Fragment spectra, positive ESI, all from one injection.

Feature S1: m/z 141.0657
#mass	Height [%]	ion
141.067	100	precursor
95.060	48	C5H7N2+
123.056	17	C6H7N2O+
95.017	5
124.017	4
113.072	4	C5H9N2O+
87.045	4	C4H7O2+
111.969	3
113.961	3
126.090	3
115.029	3
Ion C6H9N2O2+, likely [M+H]+ of C6H8N2O2; structure open. Estimated probability 0.99. Elutes at 23 s.
Structure candidates for C6H8N2O2 [M+H]+, most likely first: Methylimidazoleacetic acid, Cn1cnc(CC(=O)O)c1: 0.34; something else: 0.66

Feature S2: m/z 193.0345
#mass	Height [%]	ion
129.018	100	C5H5O4+
175.024	67	C6H7O6+
157.013	40	C6H5O5+
147.028	38	C5H7O5+
139.001	33
111.009	22
133.062	17
132.100	9
164.960	7
140.008	6
115.001	6
158.014	6
159.028	5
159.071	5
169.025	5
85.026	4
116.053	4
132.061	4
193.038	4
Citric acid, C6H8O7, [M+H]+, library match (level 2). SMILES O=C(O)CC(O)(CC(=O)O)C(=O)O. Compound class: Organic acids and derivatives > Carboxylic acids and derivatives. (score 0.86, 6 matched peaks). Elutes at 26 s.

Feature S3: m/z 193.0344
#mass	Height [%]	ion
129.017	100	C5H5O4+
147.029	78	C5H7O5+
157.011	74
175.023	52	C6H7O6+
139.002	51
130.021	13
132.072	7
131.072	7
146.883	6
176.018	5
174.036	4
133.073	4
89.020	4
148.015	4
98.985	4
110.994	4
135.023	4
146.988	4
148.967	3
158.018	3
177.105	3
[M+H]+ of Citric acid (C6H8O7); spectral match. O=C(O)CC(O)(CC(=O)O)C(=O)O. (Organic acids and derivatives / Carboxylic acids and derivatives). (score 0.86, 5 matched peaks). Elutes at 28 s.

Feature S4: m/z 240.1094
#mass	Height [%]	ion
240.110	100	precursor
196.082	27	C7H10N5O2+
165.065	20	C8H9N2O2+
168.090	13
222.096	8
179.081	6
154.068	6
195.078	5
166.070	5
178.072	4	C7H8N5O+
180.050	3
179.053	3
180.064	3
119.014	3
224.139	2
221.093	2
180.094	2
186.063	2
222.074	2
169.087	2
228.900	2
152.054	2
167.035	2
167.075	2
230.995	2
178.996	2
188.933	2
161.044	2
223.108	2
176.034	2
182.076	2
176.060	2
197.030	2
213.119	2
136.076	1
192.031	1
Level 3: C9H13N5O3 | [M+H]+ | Dihydrobiopterin or isomer | OC(C1=Nc2c([nH]c(N)nc2=O)NC1)C(C)O. (Pteridines and derivatives). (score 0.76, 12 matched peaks). Elutes at 39 s.

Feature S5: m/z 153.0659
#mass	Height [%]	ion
153.066	100	precursor
136.040	18	C7H6NO2+
137.038	2
129.071	1
135.030	1
109.038	1
113.053	1
134.035	1
111.043	1	C6H7O2+
128.019	1
127.071	1
130.847	1
117.000	1
110.038	1
Ion C7H9N2O2+, likely [M+H]+ of C7H8N2O2; structure open. Estimated probability 0.97. Elutes at 41 s.
Structure candidates for C7H8N2O2 [M+H]+, most likely first: N1-Methyl-4-pyridone-3-carboxamide, Cn1ccc(=O)c(C(N)=O)c1: 0.43; 2-methyl-4-oxo-3H-pyridine-3-carboxamide, CC1=NC=CC(=O)C1C(N)=O: 0.04; something else: 0.53

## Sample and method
Organism or sample type: Mus musculus
Acquired on: Bruker impact HD (Q-TOF)
Preparation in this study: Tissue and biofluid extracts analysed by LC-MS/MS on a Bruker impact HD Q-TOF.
Sample metadata: treatment: poly(I:C) (maternal immune stimulation); material: urine; time: embryonic day 17.5
Project: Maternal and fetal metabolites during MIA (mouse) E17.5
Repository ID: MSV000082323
